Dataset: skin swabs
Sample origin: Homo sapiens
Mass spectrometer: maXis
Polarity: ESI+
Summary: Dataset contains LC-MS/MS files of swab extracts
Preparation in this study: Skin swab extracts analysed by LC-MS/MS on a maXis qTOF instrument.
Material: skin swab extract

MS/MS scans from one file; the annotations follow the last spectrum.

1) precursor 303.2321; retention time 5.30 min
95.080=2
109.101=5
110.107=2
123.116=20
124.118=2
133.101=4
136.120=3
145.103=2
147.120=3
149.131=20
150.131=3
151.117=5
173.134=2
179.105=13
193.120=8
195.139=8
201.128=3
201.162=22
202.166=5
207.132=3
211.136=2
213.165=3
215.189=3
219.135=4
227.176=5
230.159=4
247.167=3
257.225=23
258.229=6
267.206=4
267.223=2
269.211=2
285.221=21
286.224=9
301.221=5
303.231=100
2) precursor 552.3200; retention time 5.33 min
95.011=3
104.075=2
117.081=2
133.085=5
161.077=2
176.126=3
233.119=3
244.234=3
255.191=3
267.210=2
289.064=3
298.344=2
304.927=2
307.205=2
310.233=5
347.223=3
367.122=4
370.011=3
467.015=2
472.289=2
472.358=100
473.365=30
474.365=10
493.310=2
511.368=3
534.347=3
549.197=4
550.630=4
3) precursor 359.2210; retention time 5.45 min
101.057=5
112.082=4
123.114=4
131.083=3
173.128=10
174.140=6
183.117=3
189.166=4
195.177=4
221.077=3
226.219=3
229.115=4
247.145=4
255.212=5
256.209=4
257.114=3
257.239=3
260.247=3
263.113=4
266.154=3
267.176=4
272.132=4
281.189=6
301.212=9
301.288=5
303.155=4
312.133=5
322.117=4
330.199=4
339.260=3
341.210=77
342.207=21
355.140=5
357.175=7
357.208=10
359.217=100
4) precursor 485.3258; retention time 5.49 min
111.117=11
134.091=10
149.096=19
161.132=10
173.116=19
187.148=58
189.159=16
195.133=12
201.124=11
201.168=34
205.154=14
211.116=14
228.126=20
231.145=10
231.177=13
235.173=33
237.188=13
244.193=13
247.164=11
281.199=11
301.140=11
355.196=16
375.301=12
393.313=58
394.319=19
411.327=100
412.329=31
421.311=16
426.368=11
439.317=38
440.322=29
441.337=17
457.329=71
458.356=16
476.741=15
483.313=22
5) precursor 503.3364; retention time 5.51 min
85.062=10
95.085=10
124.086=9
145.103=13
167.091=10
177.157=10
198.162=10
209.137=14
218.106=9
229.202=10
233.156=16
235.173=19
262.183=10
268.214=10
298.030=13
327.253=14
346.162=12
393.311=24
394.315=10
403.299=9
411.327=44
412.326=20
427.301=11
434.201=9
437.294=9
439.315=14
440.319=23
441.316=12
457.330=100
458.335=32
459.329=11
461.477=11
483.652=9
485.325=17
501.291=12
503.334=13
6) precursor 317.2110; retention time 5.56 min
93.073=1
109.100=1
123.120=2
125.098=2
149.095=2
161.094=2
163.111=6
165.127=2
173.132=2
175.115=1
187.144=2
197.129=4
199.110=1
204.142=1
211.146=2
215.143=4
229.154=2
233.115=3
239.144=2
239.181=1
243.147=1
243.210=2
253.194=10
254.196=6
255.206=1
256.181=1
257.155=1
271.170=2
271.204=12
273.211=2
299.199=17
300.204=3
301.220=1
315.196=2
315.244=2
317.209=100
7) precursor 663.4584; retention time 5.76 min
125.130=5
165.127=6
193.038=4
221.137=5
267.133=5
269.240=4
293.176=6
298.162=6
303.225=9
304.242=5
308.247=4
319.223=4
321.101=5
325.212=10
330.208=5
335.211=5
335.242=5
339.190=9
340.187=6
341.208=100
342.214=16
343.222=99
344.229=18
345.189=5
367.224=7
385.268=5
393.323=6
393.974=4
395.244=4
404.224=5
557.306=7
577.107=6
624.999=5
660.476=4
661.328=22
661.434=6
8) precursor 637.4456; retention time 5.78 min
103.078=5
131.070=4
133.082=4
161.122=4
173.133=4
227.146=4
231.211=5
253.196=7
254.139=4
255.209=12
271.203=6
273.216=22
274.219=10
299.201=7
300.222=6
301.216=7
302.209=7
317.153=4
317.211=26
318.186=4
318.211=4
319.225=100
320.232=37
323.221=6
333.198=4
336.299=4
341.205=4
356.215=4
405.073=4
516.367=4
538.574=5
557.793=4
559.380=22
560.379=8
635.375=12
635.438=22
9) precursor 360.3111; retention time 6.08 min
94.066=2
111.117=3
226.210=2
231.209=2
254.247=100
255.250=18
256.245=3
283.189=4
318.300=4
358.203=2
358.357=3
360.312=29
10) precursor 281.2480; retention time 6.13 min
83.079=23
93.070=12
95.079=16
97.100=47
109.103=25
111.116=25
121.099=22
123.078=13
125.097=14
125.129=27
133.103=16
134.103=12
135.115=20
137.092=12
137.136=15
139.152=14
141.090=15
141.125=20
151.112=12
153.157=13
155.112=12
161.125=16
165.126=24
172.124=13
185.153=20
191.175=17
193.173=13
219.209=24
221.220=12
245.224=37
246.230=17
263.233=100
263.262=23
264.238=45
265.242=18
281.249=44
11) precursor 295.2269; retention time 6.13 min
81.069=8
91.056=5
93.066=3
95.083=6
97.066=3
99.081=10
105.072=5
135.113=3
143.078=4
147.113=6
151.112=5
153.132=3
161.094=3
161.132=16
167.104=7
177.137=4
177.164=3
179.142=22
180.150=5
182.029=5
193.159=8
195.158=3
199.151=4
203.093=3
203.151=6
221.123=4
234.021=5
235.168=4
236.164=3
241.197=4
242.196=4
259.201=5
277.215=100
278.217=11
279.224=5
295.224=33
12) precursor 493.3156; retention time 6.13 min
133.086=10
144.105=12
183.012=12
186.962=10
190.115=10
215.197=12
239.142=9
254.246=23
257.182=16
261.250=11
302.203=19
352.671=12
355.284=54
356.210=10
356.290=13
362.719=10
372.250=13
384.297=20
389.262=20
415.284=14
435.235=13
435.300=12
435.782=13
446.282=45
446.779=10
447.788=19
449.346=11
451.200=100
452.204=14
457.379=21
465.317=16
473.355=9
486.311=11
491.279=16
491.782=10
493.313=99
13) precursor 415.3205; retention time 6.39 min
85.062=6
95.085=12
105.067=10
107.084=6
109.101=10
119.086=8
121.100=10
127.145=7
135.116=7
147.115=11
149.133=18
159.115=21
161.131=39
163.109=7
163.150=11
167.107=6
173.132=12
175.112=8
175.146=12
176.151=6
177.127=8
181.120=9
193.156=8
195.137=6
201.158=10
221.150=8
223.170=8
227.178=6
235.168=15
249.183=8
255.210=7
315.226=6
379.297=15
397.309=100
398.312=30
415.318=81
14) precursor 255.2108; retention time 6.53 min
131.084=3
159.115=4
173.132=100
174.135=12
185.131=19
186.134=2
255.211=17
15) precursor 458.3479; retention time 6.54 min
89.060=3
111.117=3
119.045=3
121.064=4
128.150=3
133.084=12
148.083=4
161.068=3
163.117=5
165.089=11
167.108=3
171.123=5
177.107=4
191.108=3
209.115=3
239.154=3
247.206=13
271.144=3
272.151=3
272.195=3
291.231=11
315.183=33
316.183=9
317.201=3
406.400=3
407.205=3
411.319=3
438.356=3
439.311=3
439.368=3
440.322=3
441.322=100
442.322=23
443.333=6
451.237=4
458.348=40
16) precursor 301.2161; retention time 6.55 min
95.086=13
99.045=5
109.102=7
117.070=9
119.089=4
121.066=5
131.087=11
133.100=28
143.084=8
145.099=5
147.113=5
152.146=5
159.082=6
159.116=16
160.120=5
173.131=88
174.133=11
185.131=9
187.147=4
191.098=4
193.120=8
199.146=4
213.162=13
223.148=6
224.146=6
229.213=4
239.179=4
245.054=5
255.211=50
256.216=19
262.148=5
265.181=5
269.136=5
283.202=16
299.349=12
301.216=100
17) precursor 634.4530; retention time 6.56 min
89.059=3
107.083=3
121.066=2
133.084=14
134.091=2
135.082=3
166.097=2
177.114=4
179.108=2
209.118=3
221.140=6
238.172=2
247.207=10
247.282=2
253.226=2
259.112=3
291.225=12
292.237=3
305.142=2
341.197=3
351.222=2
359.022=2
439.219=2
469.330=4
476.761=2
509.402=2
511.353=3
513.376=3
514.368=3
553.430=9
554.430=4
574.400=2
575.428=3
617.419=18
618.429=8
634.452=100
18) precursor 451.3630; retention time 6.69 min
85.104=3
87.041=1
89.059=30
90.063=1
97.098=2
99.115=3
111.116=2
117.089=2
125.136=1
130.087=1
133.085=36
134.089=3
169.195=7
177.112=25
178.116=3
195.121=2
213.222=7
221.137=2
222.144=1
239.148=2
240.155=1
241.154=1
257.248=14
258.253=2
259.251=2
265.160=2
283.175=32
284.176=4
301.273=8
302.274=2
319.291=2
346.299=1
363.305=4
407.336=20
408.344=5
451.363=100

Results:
1 (303.2321): Ion formula C20H31O2+; adduct and structure open. Class: Prenol lipids.
Fragment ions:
- 109.101: C8H13+ (loss of C12H18O2)
- 123.116: C9H15+ (loss of C11H16O2)
- 133.101: C10H13+ (loss of C10H18O2)
- 149.131: C11H17+ (loss of C9H14O2)
- 179.105: C11H15O2+ (loss of C9H16)
- 193.120: C12H17O2+ (loss of C8H14)
- 195.139: C12H19O2+ (loss of C8H12)
- 201.128: C14H17O+ (loss of C6H14O)
- 201.162: C15H21+ (loss of C5H10O2)
- 213.165: C16H21+ (loss of C4H10O2)
- 247.167: C16H23O2+ (loss of C4H8)
- 257.225: C19H29+ (loss of CH2O2)
- 285.221: C20H29O+ (loss of H2O)
- 303.231: C20H31O2+ (precursor)
2 (552.3200): No confident match or formula.
3 (359.2210): C20H32NaO4+; most likely C20H32O4 as [M+Na]+. No structure assigned. This ion alone may not settle the call.
Fragment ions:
- 183.117: C14H15+ (loss of C6H17NaO4)
- 221.077: C10H14NaO4+ (loss of C10H18)
- 255.212: C19H27+ (loss of CH5NaO4)
- 257.114: C14H18NaO3+ (loss of C6H14O)
- 267.176: C19H23O+ (loss of CH9NaO3)
- 301.212: C18H30NaO2+ (loss of C2H2O2)
- 303.155: C16H24NaO4+ (loss of C4H8)
- 341.210: C20H30NaO3+ (loss of H2O)
- 359.217: C20H32NaO4+ (precursor)
4 (485.3258): Ion formula C30H45O5+; adduct and structure open.
Fragment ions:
- 111.117: C8H15+
- 149.096: C10H13O+
- 161.132: C12H17+
- 173.116: C9H17O3+
- 187.148: C14H19+
- 301.140: C18H21O4+ (loss of C12H24O)
- 375.301: C28H39+ (loss of C2H6O5)
- 393.313: C28H41O+ (loss of C2H4O4)
- 411.327: C28H43O2+ (loss of C2H2O3)
- 421.311: C29H41O2+ (loss of CH2O2 + H2O)
- 439.317: C29H43O3+ (loss of CH2O2)
- 441.337: C29H45O3+ (loss of CO2)
- 457.329: C29H45O4+ (loss of CO)
5 (503.3364): Ion formula C30H47O6+; adduct and structure open.
Fragment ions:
- 95.085: C7H11+
- 145.103: C11H13+
- 167.091: C6H15O5+
- 209.137: C9H21O5+
- 233.156: C15H21O2+
- 327.253: C19H35O4+ (loss of C11H12O2)
- 393.311: C28H41O+ (loss of C2H6O5)
- 403.299: C29H39O+ (loss of CH8O5)
- 411.327: C28H43O2+ (loss of C2H4O4)
- 427.301: C24H43O6+ (loss of C6H4)
- 437.294: C25H41O6+ (loss of C5H6)
- 439.315: C29H43O3+ (loss of CH2O2 + H2O)
- 457.330: C29H45O4+ (loss of CH2O2)
- 485.325: C30H45O5+ (loss of H2O)
- 503.334: C30H47O6+ (precursor)
6 (317.2110): Ion formula C20H29O3+; adduct and structure open. Class: Prenol lipids.
Fragment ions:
- 109.100: C8H13+
- 149.095: C10H13O+ (loss of C10H16O2)
- 163.111: C11H15O+ (loss of C9H14O2)
- 165.127: C11H17O+ (loss of C9H12O2)
- 173.132: C13H17+ (loss of C7H12O3)
- 199.110: C14H15O+ (loss of C6H14O2)
- 211.146: C16H19+ (loss of C4H10O3)
- 215.143: C15H19O+ (loss of C5H10O2)
- 233.115: C14H17O3+ (loss of C6H12)
- 239.144: C17H19O+ (loss of C3H10O2)
- 239.181: C18H23+ (loss of C2H6O3)
- 243.210: C18H27+ (loss of C2H2O3)
- 253.194: C19H25+ (loss of CH2O2 + H2O)
- 257.155: C17H21O2+ (loss of C3H8O)
- 271.170: C18H23O2+ (loss of C2H6O)
- 271.204: C19H27O+ (loss of CH2O2)
- 299.199: C20H27O2+ (loss of H2O)
- 317.209: C20H29O3+ (precursor)
7 (663.4584): Ion formula C40H64NaO6+; adduct and structure open.
Fragment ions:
- 165.127: C11H17O+
- 267.133: C16H20NaO2+
- 293.176: C17H25O4+
- 303.225: C18H32NaO2+
- 335.242: C17H35O6+
- 339.190: C20H28NaO3+
- 385.268: C23H38NaO3+
- 393.323: C21H45O6+
8 (637.4456): Ion formula C40H61O6+; adduct and structure open.
Fragment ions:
- 131.070: C6H11O3+
- 173.133: C13H17+
- 231.211: C17H27+
- 253.196: C19H25+
- 255.209: C19H27+
- 271.203: C19H27O+
- 299.201: C20H27O2+
- 301.216: C20H29O2+
- 317.211: C20H29O3+
- 319.225: C20H31O3+
- 323.221: C19H31O4+
- 559.380: C37H51O4+ (loss of C3H10O2)
9 (360.3111): C20H42NO4+; most likely C20H41NO4 as [M+H]+. No structure assigned.
Chance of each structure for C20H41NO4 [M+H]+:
- CCCCCCCCCCCCN(CCOCCOCCO)C(C)=O (in silico): 0.14
- other: 0.86
Fragment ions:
- 254.247: C16H32NO+ (loss of C4H10O3)
- 360.312: C20H42NO4+ (precursor)
10 (281.2480): Ion formula C18H33O2+; adduct and structure open.
Fragment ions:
- 93.070: C7H9+ (loss of C11H24O2)
- 97.100: C7H13+ (loss of C11H20O2)
- 111.116: C8H15+ (loss of C10H18O2)
- 121.099: C9H13+ (loss of C9H20O2)
- 125.097: C8H13O+ (loss of C10H20O)
- 133.103: C10H13+ (loss of C8H20O2)
- 135.115: C10H15+ (loss of C8H18O2)
- 141.090: C8H13O2+ (loss of C10H20)
- 151.112: C10H15O+ (loss of C8H18O)
- 165.126: C11H17O+ (loss of C7H16O)
- 185.153: C11H21O2+ (loss of C7H12)
- 219.209: C16H27+ (loss of C2H6O2)
- 245.224: C18H29+ (loss of 2 H2O)
- 263.233: C18H31O+ (loss of H2O)
- 281.249: C18H33O2+ (precursor)
11 (295.2269): C18H31O3+; most likely C18H30O3 as [M+H]+. No structure assigned. Class: Fatty Acyls.
Fragment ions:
- 81.069: C6H9+
- 91.056: C7H7+
- 99.081: C6H11O+ (loss of C12H20O2)
- 151.112: C10H15O+ (loss of C8H16O2)
- 161.132: C12H17+ (loss of C6H14O3)
- 179.142: C12H19O+ (loss of C6H12O2)
- 193.159: C13H21O+ (loss of C5H10O2)
- 277.215: C18H29O2+ (loss of H2O)
- 295.224: C18H31O3+ (precursor)
12 (493.3156): No confident match or formula.
13 (415.3205): Ion formula C27H43O3+; adduct and structure open.
Fragment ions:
- 95.085: C7H11+
- 107.084: C8H11+
- 109.101: C8H13+
- 119.086: C9H11+
- 121.100: C9H13+
- 135.116: C10H15+
- 147.115: C11H15+
- 149.133: C11H17+
- 159.115: C12H15+
- 161.131: C12H17+
- 163.150: C12H19+
- 167.107: C10H15O2+
- 173.132: C13H17+
- 175.112: C12H15O+
- 177.127: C12H17O+
- 181.120: C11H17O2+
- 195.137: C12H19O2+
- 223.170: C14H23O2+ (loss of C13H20O)
- 227.178: C17H23+ (loss of C10H20O3)
- 235.168: C15H23O2+ (loss of C12H20O)
- 249.183: C16H25O2+ (loss of C11H18O)
- 255.210: C19H27+ (loss of C8H16O3)
- 379.297: C27H39O+ (loss of 2 H2O)
- 397.309: C27H41O2+ (loss of H2O)
- 415.318: C27H43O3+ (precursor)
14 (255.2108): Ion formula C19H27+; adduct and structure open. May be an in-source fragment.
Fragment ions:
- 173.132: C13H17+ (loss of C6H10)
- 185.131: C14H17+ (loss of C5H10)
- 255.211: C19H27+ (precursor)
15 (458.3479): C25H48NO6+; most likely C25H44O6 as [M+NH4]+. No structure assigned. Class: Benzene and substituted derivatives.
Chance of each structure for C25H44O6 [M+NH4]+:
- CCCCCCC(C)(C)c1ccc(OCCOCCOCCOCCOCCO)cc1: 0.50
- CCCCCCCCCc1ccc(OCCOCCOCCOCCOCCO)cc1: 0.06
- CCC(C)CCC(CC)c1ccc(OCCOCCOCCOCCOCCO)cc1: 0.04
- CCCCCC(C)(CC)c1ccc(OCCOCCOCCOCCOCCO)cc1: 0.04
- other: 0.36
Fragment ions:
- 247.206: C17H27O+
- 315.183: C16H27O6+ (loss of C9H21N)
- 441.322: C25H45O6+ (loss of NH3)
- 458.348: C25H48NO6+ (precursor)
16 (301.2161): Ion formula C20H29O2+; adduct and structure open. Class: Prenol lipids.
Fragment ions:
- 95.086: C7H11+
- 99.045: C5H7O2+
- 109.102: C8H13+ (loss of C12H16O2)
- 117.070: C9H9+ (loss of C11H20O2)
- 121.066: C8H9O+ (loss of C12H20O)
- 131.087: C10H11+ (loss of C10H18O2)
- 133.100: C10H13+ (loss of C10H16O2)
- 143.084: C11H11+ (loss of C9H18O2)
- 159.116: C12H15+ (loss of C8H14O2)
- 173.131: C13H17+ (loss of C7H12O2)
- 185.131: C14H17+ (loss of C6H12O2)
- 187.147: C14H19+ (loss of C6H10O2)
- 199.146: C15H19+ (loss of C5H10O2)
- 213.162: C16H21+ (loss of C4H8O2)
- 223.148: C17H19+ (loss of C3H10O2)
- 239.179: C18H23+ (loss of C2H6O2)
- 255.211: C19H27+ (loss of CH2O2)
- 283.202: C20H27O+ (loss of H2O)
- 301.216: C20H29O2+ (precursor)
17 (634.4530): Ion formula C33H64NO10+; adduct and structure open.
Fragment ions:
- 89.059: C4H9O2+
- 121.066: C8H9O+
- 133.084: C6H13O3+
- 135.082: C9H11O+
- 177.114: C8H17O4+
- 179.108: C11H15O2+
- 209.118: C12H17O3+
- 247.207: C17H27O+
- 259.112: C19H15O+
- 341.197: C18H29O6+
- 509.402: C27H57O8+ (loss of C6H7NO2)
- 513.376: C29H53O7+ (loss of C4H11NO3)
- 514.368: C28H52NO7+ (loss of C5H12O3)
- 553.430: C29H61O9+ (loss of C4H3NO)
- 554.430: C28H60NO9+ (loss of C5H4O)
- 574.400: C30H56NO9+ (loss of C3H8O)
- 617.419: C33H61O10+ (loss of NH3)
- 634.452: C33H64NO10+ (precursor)
18 (451.3630): C24H51O7+; most likely C24H50O7 as [M+H]+. No structure assigned. Class: Organooxygen compounds.
Chance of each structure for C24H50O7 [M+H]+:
- Hexaethylene glycol monododecyl ether, CCCCCCCCCCCCOCCOCCOCCOCCOCCOCCO: 0.46
- other: 0.54
Fragment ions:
- 99.115: C7H15+
- 111.116: C8H15+
- 117.089: C6H13O2+
- 169.195: C12H25+
- 195.121: C8H19O5+
- 213.222: C14H29O+
- 239.148: C10H23O6+
- 257.248: C16H33O2+ (loss of C8H18O5)
- 283.175: C12H27O7+ (loss of C12H24)
- 301.273: C18H37O3+ (loss of C6H14O4)
- 407.336: C22H47O6+ (loss of C2H4O)
- 451.363: C24H51O7+ (precursor)
